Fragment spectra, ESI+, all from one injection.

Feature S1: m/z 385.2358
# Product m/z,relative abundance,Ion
55.0536,50,
67.0514,29,
77.0374,46,C6H5+
79.0540,77,C6H7+
91.0531,100,C7H7+
93.0694,52,C7H9+
95.0817,24,
105.0679,71,C8H9+
107.0871,23,
117.0678,24,
119.0865,47,C9H11+
128.0603,38,
129.0683,29,C10H9+
130.0748,20,
131.0838,29,C10H11+
141.0723,24,
142.0762,45,
143.0836,26,C11H11+
154.0770,20,
155.0874,19,
157.0961,18,
165.0674,34,
167.0857,23,C13H11+
180.0888,32,
182.1049,18,
183.1142,36,
193.1023,26,
217.0941,20,
Tentative: Resibufogenin (C24H32O4, [M+H]+), CC12CCC(O)CC1CCC1C2CCC2(C)C(c3ccc(=O)oc3)CC3OC312, or a close isomer. Elutes at 106 s.

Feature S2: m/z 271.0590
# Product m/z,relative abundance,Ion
55.0162,12,C3H3O+
57.9857,8,
63.0224,11,C5H3+
65.0376,100,C5H5+
67.0171,21,C4H3O+
68.9671,7,
68.9958,58,C3HO2+
69.9977,6,
72.9991,13,
75.0200,6,
77.0370,33,C6H5+
79.0530,9,
81.0308,6,
89.0376,9,C7H5+
91.0542,42,C7H7+
92.0550,6,
107.0452,9,
115.0538,20,C9H7+
116.0571,35,
117.0653,7,
126.0406,5,
128.0588,6,
129.0276,6,
132.0536,5,
139.0536,17,C11H7+
141.0709,9,C11H9+
153.0143,7,
195.0417,6,C13H7O2+ (C2H4O3 lost)
The ion is C15H11O5+. (p = 1.00). Elutes at 98 s.

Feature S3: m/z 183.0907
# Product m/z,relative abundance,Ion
51.0214,41,C4H3+
52.0165,26,C3H2N+
52.0247,24,
53.0385,44,C4H5+
62.0129,31,
63.0221,100,C5H3+
65.0375,68,C5H5+
75.0233,37,
76.0284,48,
77.0375,90,C6H5+
80.0484,37,C5H6N+
87.0187,21,
88.0130,20,
89.0372,39,C7H5+ (C5H6N2 lost)
101.0372,30,C8H5+ (C4H6N2 lost)
102.0428,41,
113.0366,45,C9H5+ (C3H6N2 lost)
114.0370,21,
114.0455,22,
115.0547,25,C9H7+ (C3H4N2 lost)
116.0508,18,
127.0505,29,
128.0546,41,
130.0569,23,
139.0513,39,
140.0487,35,C10H6N+ (C2H5N lost)
154.0645,39,C11H8N+ (CH3N lost)
164.0453,22,
Likely formula C12H10N2 ([M+H]+, ion C12H11N2+). (p = 0.96). Elutes at 100 s.
Candidates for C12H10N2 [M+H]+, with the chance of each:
- 5,10-dihydrophenazine, c1ccc2c(c1)Nc1ccccc1N2, p=19%
- 9H-carbazol-3-amine, Nc1ccc2[nH]c3ccccc3c2c1, p=4%
- other, p=77%

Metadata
Sample origin: Antarctic bacteria
Mass spectrometer: Agilent QTOF
Project: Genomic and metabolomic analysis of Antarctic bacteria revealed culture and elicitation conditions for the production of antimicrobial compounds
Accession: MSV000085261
